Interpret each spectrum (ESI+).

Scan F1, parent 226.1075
strong: 130.0498 [C5H8NO3+]. medium: 69.0701 [C5H9+],84.0444 [C4H6NO+],97.0648 [C6H9O+],114.0912 [C6H12NO+],151.0389 [C8H7O3+],226.1061 [precursor]. weak: 71.0495,91.0541,102.0546,106.0497,113.0597 [C6H9O2+],114.0663,152.1069 [C9H14NO+],160.0283,167.0701 [C9H11O3+],191.1184,203.0337.
Annotation?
The ion is C11H16NO4+. Likely class: Carboxylic acids and derivatives. Observed at 1.5 min.

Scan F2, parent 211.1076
strong: 211.1076 [precursor]. medium: 70.0653 [C4H8N+],86.0600 [C4H8NO+]. weak: 61.0400,84.0807,91.0541 [C7H7+],98.0600 [C5H8NO+],111.0439 [C6H7O2+],114.0548 [C5H8NO2+],125.0705 [C6H9N2O+],148.1115,162.0219,164.0818,165.0543,165.1024,168.9461,194.0927,203.0338.
Identity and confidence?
The ion is C10H15N2O3+. Likely class: Carboxylic acids and derivatives. Observed at 1.5 min.
Structure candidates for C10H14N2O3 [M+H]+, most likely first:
  Cyclic-Pro-hyp, O=C1C2CC(O)CN2C(=O)C2CCCN12 0.28
  Pelopurin A, O=C1C2CCCN2C(=O)C2(O)CCCN12 0.04
  O=C1C2C(O)CCN2C(=O)C2CCCN12 (in silico) 0.04
  something else 0.64

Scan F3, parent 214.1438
strong: 70.0654 [C4H8N+],110.0963 [C7H12N+],150.0073,156.1020 [C8H14NO2+]. medium: 69.0702 [C5H9+],72.0810 [C4H10N+],88.0393 [C3H6NO2+],93.0699 [C7H9+],126.1274 [C8H16N+],135.0076,168.0179,168.1381 [C10H18NO+],192.0291,214.1429 [precursor]. weak: 116.9971,126.0913 [C7H12NO+],168.1022 [C9H14NO2+],210.0398.
Identity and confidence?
C11H20NO3+; most likely C11H19NO3 as [M+H]+. No structure assigned. Likely class: Carboxylic acids and derivatives. Observed at 1.4 min.
Structure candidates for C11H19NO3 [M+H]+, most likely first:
  CC(=O)CC(C)NC1(C(=O)O)CCCC1 (in silico) 0.15
  something else 0.85

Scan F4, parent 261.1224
strong: 261.1229 [precursor]. medium: 70.0654 [C4H8N+],116.0705 [C5H10NO2+],130.0651 [C9H8N+],132.0807 [C9H10N+],136.0756 [C8H10NO+],142.0650 [C10H8N+],158.0600 [C10H8NO+],159.0916 [C10H11N2+],175.0866 [C10H11N2O+],182.0964 [C13H12N+],215.1181 [C13H15N2O+],226.0861 [C14H12NO2+]. weak: 61.0400,84.0808 [C5H10N+],160.0756 [C10H10NO+],203.0812 [C11H11N2O2+],244.0966 [C14H14NO3+].
Annotation?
C14H17N2O3+; most likely C14H16N2O3 as [M+H]+. No structure assigned. Observed at 1.4 min.
Structure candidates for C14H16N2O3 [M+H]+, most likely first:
  CC1(C)NC(C(=O)O)CC12C(O)=Nc1ccccc12 (in silico) 0.13
  CCC1NC(C(=O)O)CC12C(=O)Nc1ccccc12 (in silico) 0.05
  something else 0.82

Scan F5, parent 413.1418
strong: 136.0617 [C5H6N5+ protonated adenine],162.0410 [C6H4N5O+],281.0985 [C10H13N6O4+ (piece *n1cnc2c(NC(=O)NC(C(=O)O)C(C)O)ncnc21)]. medium: 120.0654 [C4H10NO3+ (piece *NC(C(=O)O)C(C)O)],201.0656. weak: 282.1029.
What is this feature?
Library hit: N6-Threonylcarbamoyladenosine; C15H20N6O8; [M+H]+; CC(O)C(NC(=O)Nc1ncnc2c1ncn2C1OC(CO)C(O)C1O)C(=O)O. (Nucleosides, nucleotides, and analogues > Purine nucleosides). Observed at 1.6 min.

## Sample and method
Sample origin: Homo sapiens
MS platform: Q Exactive
Preparation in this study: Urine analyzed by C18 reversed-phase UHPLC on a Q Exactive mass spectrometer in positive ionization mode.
Sample metadata: clinical group: type 1 diabetes; material: urine; method: C18 RP-UHPLC positive mode, Q Exactive
Title: SEED Grants - - Urine
